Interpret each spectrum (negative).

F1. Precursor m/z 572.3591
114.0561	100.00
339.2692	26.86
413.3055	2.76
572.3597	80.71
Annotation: Likely formula C33H51NO7 ([M-H]-, ion C33H50NO7-). (p = 0.98).
Assigned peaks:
572.3597: C33H50NO7- (precursor)
339.2692: C24H35O-
114.0561: C5H8NO2-
Structure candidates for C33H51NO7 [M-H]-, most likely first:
4% CC(=O)OC1CCC2(C)C(C1)C(OC(C)=O)CC1C3CCC(C(C)CCC(=O)N4CCCC4C(=O)O)C3(C)CCC12 (in silico)
3% CC(=O)OC1CCC2(C)C(C1)CC(OC(C)=O)C1C2CCC2(C)C(C(C)CCC(=O)N3CCCC3C(=O)O)CCC12 (in silico)
3% CC(=O)OC1CCC2(C)C(CCC3C2CC(OC(C)=O)C2(C)C(C(C)CCC(=O)N4CCCC4C(=O)O)CCC32)C1 (in silico)
90% other

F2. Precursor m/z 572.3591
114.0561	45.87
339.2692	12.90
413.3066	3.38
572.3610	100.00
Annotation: Likely formula C33H51NO7 ([M-H]-, ion C33H50NO7-). Likely class: Steroids and steroid derivatives. (p = 0.98).
Assigned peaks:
572.3610: C33H50NO7- (precursor)
413.3066: C27H41O3-
339.2692: C24H35O-
114.0561: C5H8NO2-
Structure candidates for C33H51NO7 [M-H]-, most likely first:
4% CC(=O)OC1CCC2(C)C(C1)C(OC(C)=O)CC1C3CCC(C(C)CCC(=O)N4CCCC4C(=O)O)C3(C)CCC12 (in silico)
3% CC(=O)OC1CCC2(C)C(C1)CC(OC(C)=O)C1C2CCC2(C)C(C(C)CCC(=O)N3CCCC3C(=O)O)CCC12 (in silico)
3% CC(=O)OC1CCC2(C)C(CCC3C2CC(OC(C)=O)C2(C)C(C(C)CCC(=O)N4CCCC4C(=O)O)CCC32)C1 (in silico)
90% other

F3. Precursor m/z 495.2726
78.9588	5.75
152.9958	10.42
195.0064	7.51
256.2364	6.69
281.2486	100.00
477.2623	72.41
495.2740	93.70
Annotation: Likely formula C28H42O6 ([M+Na-2H]-, ion C28H40NaO6-). This ion alone may not settle the call. (p = 0.90).
Assigned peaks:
495.2740: C28H40NaO6- (precursor)
477.2623: C28H38NaO5-
281.2486: C18H33O2-

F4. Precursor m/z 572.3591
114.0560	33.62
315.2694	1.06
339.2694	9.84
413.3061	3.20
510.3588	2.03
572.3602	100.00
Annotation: Ion formula C33H50NO7-; adduct and structure open. Likely class: Steroids and steroid derivatives. (p = 0.99).
Assigned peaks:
572.3602: C33H50NO7- (precursor)
510.3588: C32H48NO4-
413.3061: C27H41O3-
339.2694: C24H35O-
114.0560: C5H8NO2-

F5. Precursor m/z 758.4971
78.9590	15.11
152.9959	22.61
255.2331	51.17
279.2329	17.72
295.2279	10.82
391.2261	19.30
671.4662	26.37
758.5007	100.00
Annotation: Head-group and chain ions give phosphatidylserine: PS 16:0_18:2, C40H74NO10P, [M-H]-.
Assigned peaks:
758.5007: C40H73NO10P- (precursor)
671.4662: C37H68O8P-
391.2261: C19H36O6P-
295.2279: C18H31O3-
279.2329: C18H31O2-
255.2331: C16H31O2-
152.9959: C3H6O5P-
78.9590: O3P-

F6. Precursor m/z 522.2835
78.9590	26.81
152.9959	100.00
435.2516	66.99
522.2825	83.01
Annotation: [M-H]- of LPS 18:1, C24H46NO9P. (p = 0.92).
Assigned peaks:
522.2825: C24H45NO9P- (precursor)
435.2516: C21H40O7P-
152.9959: C3H6O5P-
78.9590: O3P-

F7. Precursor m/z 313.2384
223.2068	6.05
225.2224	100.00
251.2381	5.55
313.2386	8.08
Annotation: Ion formula C18H33O4-; adduct and structure open. Possibly formed in the source. (p = 1.00).
Assigned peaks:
313.2386: C18H33O4- (precursor)
251.2381: C17H31O-
225.2224: C15H29O-
223.2068: C15H27O-

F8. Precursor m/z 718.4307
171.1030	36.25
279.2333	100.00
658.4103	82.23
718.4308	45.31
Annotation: Ion formula C36H65NO11P-; adduct and structure open. Likely class: Glycerophospholipids. (p = 0.99).
Assigned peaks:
718.4308: C36H65NO11P- (precursor)
658.4103: C34H61NO9P-
279.2333: C18H31O2-
171.1030: C9H15O3-

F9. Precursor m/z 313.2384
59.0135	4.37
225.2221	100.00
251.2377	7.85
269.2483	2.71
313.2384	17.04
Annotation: Ion formula C18H33O4-; adduct and structure open. Possibly formed in the source. (p = 1.00).
Assigned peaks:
313.2384: C18H33O4- (precursor)
251.2377: C17H31O-
225.2221: C15H29O-
59.0135: C2H3O2-

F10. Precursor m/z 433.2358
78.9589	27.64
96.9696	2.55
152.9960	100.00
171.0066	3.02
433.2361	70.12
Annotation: Likely formula C21H39O7P ([M-H]-, ion C21H38O7P-). Likely class: Glycerophospholipids. (p = 1.00).
Assigned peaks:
433.2361: C21H38O7P- (precursor)
152.9960: C3H6O5P-
78.9589: O3P-

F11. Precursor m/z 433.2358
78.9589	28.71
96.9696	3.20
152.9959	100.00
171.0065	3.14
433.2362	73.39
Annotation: Likely formula C21H39O7P ([M-H]-, ion C21H38O7P-). Likely class: Glycerophospholipids. (p = 1.00).
Assigned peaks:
433.2362: C21H38O7P- (precursor)
152.9959: C3H6O5P-
78.9589: O3P-

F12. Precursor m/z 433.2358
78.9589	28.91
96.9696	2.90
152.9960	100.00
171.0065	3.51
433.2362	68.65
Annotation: Likely formula C21H39O7P ([M-H]-, ion C21H38O7P-). (p = 1.00).
Assigned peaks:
433.2362: C21H38O7P- (precursor)
152.9960: C3H6O5P-
78.9589: O3P-

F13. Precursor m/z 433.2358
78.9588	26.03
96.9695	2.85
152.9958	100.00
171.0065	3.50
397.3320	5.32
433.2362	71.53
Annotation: Likely formula C21H39O7P ([M-H]-, ion C21H38O7P-). Likely class: Glycerophospholipids. (p = 1.00).
Assigned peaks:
433.2362: C21H38O7P- (precursor)
152.9958: C3H6O5P-
78.9588: O3P-

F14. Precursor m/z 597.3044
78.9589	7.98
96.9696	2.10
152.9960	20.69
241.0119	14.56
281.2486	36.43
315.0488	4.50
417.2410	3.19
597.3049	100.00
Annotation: [M-H]- of LPI 18:1, C27H51O12P (rule-based lipid annotation).
Assigned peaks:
597.3049: C27H50O12P- (precursor)
417.2410: C21H38O6P-
315.0488: C9H16O10P-
281.2486: C18H33O2-
241.0119: C6H10O8P-
152.9960: C3H6O5P-
96.9696: H2O4P-
78.9589: O3P-

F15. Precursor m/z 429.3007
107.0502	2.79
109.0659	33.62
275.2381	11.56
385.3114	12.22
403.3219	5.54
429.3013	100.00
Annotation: Ion formula C27H41O4-; adduct and structure open. (p = 1.00).
Assigned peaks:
429.3013: C27H41O4- (precursor)
385.3114: C26H41O2-
275.2381: C19H31O-
109.0659: C7H9O-
107.0502: C7H7O-

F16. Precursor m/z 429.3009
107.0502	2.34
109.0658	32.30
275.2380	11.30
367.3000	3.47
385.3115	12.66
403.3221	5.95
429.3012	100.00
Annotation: Ion formula C27H41O4-; adduct and structure open. (p = 1.00).
Assigned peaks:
429.3012: C27H41O4- (precursor)
385.3115: C26H41O2-
367.3000: C26H39O-
275.2380: C19H31O-
109.0658: C7H9O-
107.0502: C7H7O-

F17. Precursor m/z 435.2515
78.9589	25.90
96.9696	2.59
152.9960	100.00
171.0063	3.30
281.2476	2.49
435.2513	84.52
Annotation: C21H41O7P, seen as [M-H]-: LPA 18:1.
Assigned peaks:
435.2513: C21H40O7P- (precursor)
171.0063: C3H8O6P-
152.9960: C3H6O5P-
96.9696: H2O4P-
78.9589: O3P-

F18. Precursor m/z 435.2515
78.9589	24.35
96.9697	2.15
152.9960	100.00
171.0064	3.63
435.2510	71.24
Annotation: C21H41O7P, seen as [M-H]-: LPA 18:1. Compound class: lysophosphatidic acid.
Assigned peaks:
435.2510: C21H40O7P- (precursor)
171.0064: C3H8O6P-
152.9960: C3H6O5P-
96.9697: H2O4P-
78.9589: O3P-

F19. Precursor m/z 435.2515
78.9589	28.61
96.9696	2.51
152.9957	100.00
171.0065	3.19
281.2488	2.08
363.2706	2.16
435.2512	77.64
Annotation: LPA 18:1, C21H41O7P, [M-H]- (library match). Double-bond position and branching are not determined.
Assigned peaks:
435.2512: C21H40O7P- (precursor)
281.2488: C18H33O2-
171.0065: C3H8O6P-
152.9957: C3H6O5P-
96.9696: H2O4P-
78.9589: O3P-

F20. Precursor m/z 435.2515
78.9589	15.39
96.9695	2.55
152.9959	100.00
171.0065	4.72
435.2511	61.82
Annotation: Likely formula C21H41O7P ([M-H]-, ion C21H40O7P-). Likely class: Glycerophospholipids. (p = 1.00).
Assigned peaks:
435.2511: C21H40O7P- (precursor)
171.0065: C3H8O6P-
152.9959: C3H6O5P-
78.9589: O3P-

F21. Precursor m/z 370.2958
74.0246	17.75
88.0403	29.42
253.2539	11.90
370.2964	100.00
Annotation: Likely formula C21H41NO4 ([M-H]-, ion C21H40NO4-). (p = 0.91).
Assigned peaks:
370.2964: C21H40NO4- (precursor)
253.2539: C17H33O-
88.0403: C3H6NO2-
74.0246: C2H4NO2-
Structure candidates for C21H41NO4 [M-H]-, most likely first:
11% 2-(12-hydroxyoctadecanoylamino)propanoic acid, CCCCCCC(O)CCCCCCCCCCC(=O)NC(C)C(=O)O
89% other

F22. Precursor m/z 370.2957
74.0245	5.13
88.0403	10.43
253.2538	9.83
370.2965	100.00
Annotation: Likely formula C21H41NO4 ([M-H]-, ion C21H40NO4-). (p = 0.91).
Assigned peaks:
370.2965: C21H40NO4- (precursor)
253.2538: C17H33O-
88.0403: C3H6NO2-
74.0245: C2H4NO2-
Structure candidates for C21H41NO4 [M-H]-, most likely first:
11% 2-(12-hydroxyoctadecanoylamino)propanoic acid, CCCCCCC(O)CCCCCCCCCCC(=O)NC(C)C(=O)O
89% other

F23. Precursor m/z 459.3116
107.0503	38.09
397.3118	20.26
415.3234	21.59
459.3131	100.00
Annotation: Ion formula C28H43O5-; adduct and structure open. (p = 1.00).
Assigned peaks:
459.3131: C28H43O5- (precursor)
397.3118: C27H41O2-
107.0503: C7H7O-

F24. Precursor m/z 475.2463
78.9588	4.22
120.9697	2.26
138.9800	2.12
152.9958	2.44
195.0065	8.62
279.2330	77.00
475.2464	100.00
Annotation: [M-H]- of PA 20:2, C23H41O8P. (p = 0.93).
Assigned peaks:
475.2464: C23H40O8P- (precursor)
279.2330: C18H31O2-
195.0065: C5H8O6P-
78.9588: O3P-

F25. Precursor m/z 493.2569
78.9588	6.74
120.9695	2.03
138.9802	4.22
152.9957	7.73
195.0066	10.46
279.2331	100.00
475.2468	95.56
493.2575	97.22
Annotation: Likely formula C23H43O9P ([M-H]-, ion C23H42O9P-). (p = 0.89).
Assigned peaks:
493.2575: C23H42O9P- (precursor)
475.2468: C23H40O8P-
279.2331: C18H31O2-
195.0066: C5H8O6P-
152.9957: C3H6O5P-
138.9802: C2H4O5P-
78.9588: O3P-
Structure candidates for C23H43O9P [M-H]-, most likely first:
14% CCCCCC=CCC=CCCCCCCCC(=O)OCC(O)COP(=O)(O)OCC(O)O (in silico)
4% CCCCCC=CCC=CCCCCCCCC(=O)OC(C(O)CO)C(O)COP(=O)(O)O (in silico)
82% other

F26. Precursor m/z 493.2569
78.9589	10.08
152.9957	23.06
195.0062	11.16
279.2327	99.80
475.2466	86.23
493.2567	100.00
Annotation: Likely formula C23H43O9P ([M-H]-, ion C23H42O9P-). (p = 0.89).
Assigned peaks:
493.2567: C23H42O9P- (precursor)
475.2466: C23H40O8P-
279.2327: C18H31O2-
195.0062: C5H8O6P-
152.9957: C3H6O5P-
78.9589: O3P-
Structure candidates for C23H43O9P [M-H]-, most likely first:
14% CCCCCC=CCC=CCCCCCCCC(=O)OCC(O)COP(=O)(O)OCC(O)O (in silico)
4% CCCCCC=CCC=CCCCCCCCC(=O)OC(C(O)CO)C(O)COP(=O)(O)O (in silico)
82% other

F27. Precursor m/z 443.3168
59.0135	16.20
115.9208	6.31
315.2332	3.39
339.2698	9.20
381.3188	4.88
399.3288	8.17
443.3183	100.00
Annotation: Likely formula C28H44O4 ([M-H]-, ion C28H43O4-). (p = 0.98).
Assigned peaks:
443.3183: C28H43O4- (precursor)
339.2698: C24H35O-
315.2332: C21H31O2-
59.0135: C2H3O2-

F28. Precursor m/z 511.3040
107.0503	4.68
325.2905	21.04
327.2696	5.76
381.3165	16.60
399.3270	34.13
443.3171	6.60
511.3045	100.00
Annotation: Likely formula C28H44O4 ([M-H+HCOONa]-, ion C29H44NaO6-). This ion alone may not settle the call. (p = 0.91).
Assigned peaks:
511.3045: C29H44NaO6- (precursor)
443.3171: C28H43O4-
399.3270: C27H43O2-
381.3165: C27H41O-
327.2696: C23H35O-
325.2905: C24H37-
107.0503: C7H7O-

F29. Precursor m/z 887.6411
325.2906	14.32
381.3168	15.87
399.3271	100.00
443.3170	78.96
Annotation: Ion formula C56H87O8-; adduct and structure open. (p = 0.98).
Assigned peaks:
443.3170: C28H43O4-
399.3271: C27H43O2-
381.3168: C27H41O-
325.2906: C24H37-
